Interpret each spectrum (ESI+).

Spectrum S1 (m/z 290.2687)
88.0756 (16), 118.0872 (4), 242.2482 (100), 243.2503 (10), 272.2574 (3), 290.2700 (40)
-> The ion is C16H36NO3+. Class: Organonitrogen compounds. (p = 0.99). RT 316 s.
Peak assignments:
- 88.0756 C4H10NO+
- 242.2482 C15H32NO+ (loss of CH4O2)
- 290.2700 C16H36NO3+ (precursor)

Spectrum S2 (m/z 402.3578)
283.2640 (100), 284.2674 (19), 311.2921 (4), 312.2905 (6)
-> The ion is C23H48NO4+. (p = 0.97). RT 403 s.
Peak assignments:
- 283.2640 C18H35O2+
- 312.2905 C19H38NO2+ (loss of C4H10O2)

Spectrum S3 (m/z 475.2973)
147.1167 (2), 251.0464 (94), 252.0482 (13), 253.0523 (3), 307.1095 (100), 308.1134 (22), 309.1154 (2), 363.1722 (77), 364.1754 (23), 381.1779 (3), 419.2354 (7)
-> Ion C28H44O4P+, likely [M+H]+ of C28H43O4P; structure open. Class: Organic phosphoric acids and derivatives. (p = 0.90). RT 498 s.
Ranked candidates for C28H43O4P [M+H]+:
- 0.30 bis(2,4-ditert-butylphenyl) hydrogen phosphate, CC(C)(C)c1ccc(OP(=O)(O)Oc2ccc(C(C)(C)C)cc2C(C)(C)C)c(C(C)(C)C)c1
- 0.07 bis(2,6-ditert-butylphenyl) hydrogen phosphate, CC(C)(C)c1cccc(C(C)(C)C)c1OP(=O)(O)Oc1c(C(C)(C)C)cccc1C(C)(C)C
- 0.04 CC(C)(C)CC(C)(C)c1ccc(OP(=O)(O)Oc2ccc(C(C)(C)CC(C)(C)C)cc2)cc1
- 0.03 bis(3,5-ditert-butylphenyl) hydrogen phosphate, CC(C)(C)c1cc(OP(=O)(O)Oc2cc(C(C)(C)C)cc(C(C)(C)C)c2)cc(C(C)(C)C)c1
- 0.56 something else
Peak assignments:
- 251.0464 C12H12O4P+
- 307.1095 C16H20O4P+
- 363.1722 C20H28O4P+
- 419.2354 C24H36O4P+ (loss of C4H8)

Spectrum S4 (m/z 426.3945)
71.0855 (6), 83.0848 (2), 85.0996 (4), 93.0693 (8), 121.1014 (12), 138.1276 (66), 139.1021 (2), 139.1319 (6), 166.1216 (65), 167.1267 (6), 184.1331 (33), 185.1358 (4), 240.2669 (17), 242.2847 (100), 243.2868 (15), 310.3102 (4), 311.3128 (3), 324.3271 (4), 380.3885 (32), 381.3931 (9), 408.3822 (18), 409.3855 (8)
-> Ion C26H52NO3+, likely [M+H]+ of C26H51NO3; structure open. Class: Fatty Acyls. (p = 0.99). RT 521 s.
Ranked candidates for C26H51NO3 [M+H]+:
- 0.18 CCCCCCCCCCCCCCCCNC(=O)CCCCCCCCC(=O)O (in silico)
- 0.82 something else
Peak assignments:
- 71.0855 C5H11+
- 93.0693 C7H9+
- 121.1014 C9H13+
- 138.1276 C9H16N+
- 184.1331 C10H18NO2+
- 242.2847 C16H36N+
- 380.3885 C25H50NO+ (loss of CH2O2)
- 408.3822 C26H50NO2+ (loss of H2O)

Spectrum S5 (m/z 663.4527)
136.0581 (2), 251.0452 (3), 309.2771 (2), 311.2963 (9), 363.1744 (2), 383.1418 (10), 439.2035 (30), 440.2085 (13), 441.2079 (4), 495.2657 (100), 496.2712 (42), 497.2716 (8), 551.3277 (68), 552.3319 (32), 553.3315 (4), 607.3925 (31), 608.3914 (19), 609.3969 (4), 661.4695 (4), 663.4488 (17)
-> Neutral formula C42H63O4P ([M+H]+); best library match Tris(2,4-di-tert-butylphenyl)phosphate, SMILES CC(C)(C)c1ccc(OP(=O)(Oc2ccc(C(C)(C)C)cc2C(C)(C)C)Oc2ccc(C(C)(C)C)cc2C(C)(C)C)c(C(C)(C)C)c1. Class: Organic acids and derivatives > Organic phosphoric acids and derivatives. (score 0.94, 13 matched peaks). RT 674 s.
Peak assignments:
- 383.1418 C22H24O4P+
- 439.2035 C26H32O4P+
- 495.2657 C30H40O4P+
- 551.3277 C34H48O4P+
- 607.3925 C38H56O4P+ (loss of C4H8)
- 663.4488 C42H64O4P+ (precursor)

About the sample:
MS platform: maXis
Run type: blank
Project: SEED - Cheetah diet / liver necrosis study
Keywords: cheetah, liver, diet, food, fecal
Repository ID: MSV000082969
